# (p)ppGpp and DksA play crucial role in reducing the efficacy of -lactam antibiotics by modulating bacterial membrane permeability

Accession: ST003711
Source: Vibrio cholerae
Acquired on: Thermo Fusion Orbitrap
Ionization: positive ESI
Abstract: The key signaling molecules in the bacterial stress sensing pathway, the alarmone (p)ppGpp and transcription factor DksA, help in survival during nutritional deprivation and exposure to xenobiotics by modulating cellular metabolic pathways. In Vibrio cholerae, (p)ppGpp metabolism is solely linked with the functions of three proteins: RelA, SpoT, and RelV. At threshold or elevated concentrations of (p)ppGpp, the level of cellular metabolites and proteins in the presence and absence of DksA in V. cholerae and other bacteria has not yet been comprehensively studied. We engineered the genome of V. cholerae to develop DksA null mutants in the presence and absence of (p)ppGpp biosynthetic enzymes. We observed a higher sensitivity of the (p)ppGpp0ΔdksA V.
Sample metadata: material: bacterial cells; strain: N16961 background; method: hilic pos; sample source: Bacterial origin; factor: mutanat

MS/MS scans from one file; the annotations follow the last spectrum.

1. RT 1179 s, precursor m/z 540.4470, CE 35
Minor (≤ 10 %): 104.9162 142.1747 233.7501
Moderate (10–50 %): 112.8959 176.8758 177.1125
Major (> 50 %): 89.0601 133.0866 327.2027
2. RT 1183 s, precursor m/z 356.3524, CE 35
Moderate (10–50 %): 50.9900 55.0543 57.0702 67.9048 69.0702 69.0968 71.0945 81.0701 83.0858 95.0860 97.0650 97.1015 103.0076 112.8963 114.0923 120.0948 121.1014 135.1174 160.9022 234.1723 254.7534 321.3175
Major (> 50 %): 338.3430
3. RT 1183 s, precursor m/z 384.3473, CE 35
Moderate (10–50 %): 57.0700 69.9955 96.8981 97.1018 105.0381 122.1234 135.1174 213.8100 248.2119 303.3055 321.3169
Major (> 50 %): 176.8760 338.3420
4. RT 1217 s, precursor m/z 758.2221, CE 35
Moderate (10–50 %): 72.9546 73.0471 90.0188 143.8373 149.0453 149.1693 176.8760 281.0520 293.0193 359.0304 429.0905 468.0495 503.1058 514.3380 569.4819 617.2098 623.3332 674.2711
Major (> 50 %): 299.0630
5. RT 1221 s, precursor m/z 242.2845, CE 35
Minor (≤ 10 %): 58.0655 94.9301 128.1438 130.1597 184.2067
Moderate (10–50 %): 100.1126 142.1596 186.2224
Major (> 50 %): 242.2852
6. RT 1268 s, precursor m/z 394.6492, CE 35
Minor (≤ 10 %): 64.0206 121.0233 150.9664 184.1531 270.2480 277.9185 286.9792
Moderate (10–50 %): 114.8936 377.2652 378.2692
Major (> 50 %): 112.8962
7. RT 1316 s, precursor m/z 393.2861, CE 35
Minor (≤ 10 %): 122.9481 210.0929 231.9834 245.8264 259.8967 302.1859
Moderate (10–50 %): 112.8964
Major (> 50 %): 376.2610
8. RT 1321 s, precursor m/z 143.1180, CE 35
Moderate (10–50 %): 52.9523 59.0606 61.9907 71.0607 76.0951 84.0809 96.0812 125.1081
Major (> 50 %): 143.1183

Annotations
1 (540.4470): C28H62NO8+; most likely C28H58O8 as [M+NH4]+. No structure assigned. Likely class: Organooxygen compounds.
Peak formulas, by exact mass: 327.2027 C14H31O8+
Chance of each structure for C28H58O8 [M+NH4]+: CCCCCCCCCCCCCCOCCOCCOCCOCCOCCOCCOCCO, p=59%; something else, p=41%
2 (356.3524): The ion is C22H46NO2+.
Peak formulas, by exact mass: 338.3430 C22H44NO+ (H2O lost); 321.3175 C22H41O+ (H2O + NH3 lost); 135.1174 C10H15+; 121.1014 C9H13+; 120.0948 C9H12+•; 97.1015 C7H13+; 97.0650 C6H9O+; 95.0860 C7H11+; 83.0858 C6H11+; 81.0701 C6H9+; 69.0702 C5H9+; 57.0702 C4H9+; 55.0543 C4H7+
3 (384.3473): The ion is C23H46NO3+.
Peak formulas, by exact mass: 338.3420 C22H44NO+ (CH2O2 lost); 321.3169 C22H41O+ (CH5NO2 lost); 303.3055 C22H39+ (CH7NO3 lost); 135.1174 C10H15+; 97.1018 C7H13+; 57.0700 C4H9+
4 (758.2221): Unknown.
5 (242.2845): Tetrabutylammonium, C16H36N, [M]+, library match (level 2). SMILES CCCC[N+](CCCC)(CCCC)CCCC.
Peak formulas, by exact mass: 242.2852 C16H36N+ precursor; 186.2224 C12H28N+ (C4H8 lost); 184.2067 C12H26N+ (C4H10 lost); 142.1596 C9H20N+; 130.1597 C8H20N+; 128.1438 C8H18N+; 100.1126 C6H14N+
6 (394.6492): No annotation.
7 (393.2861): No confident match or formula.
8 (143.1180): The ion is C7H15N2O+.
Peak formulas, by exact mass: 143.1183 C7H15N2O+ precursor; 125.1081 C7H13N2+ (H2O lost); 96.0812 C6H10N+ (CH5NO lost); 84.0809 C5H10N+ (C2H5NO lost); 71.0607 C3H7N2+ (C4H8O lost); 59.0606 C2H7N2+ (C5H8O lost)
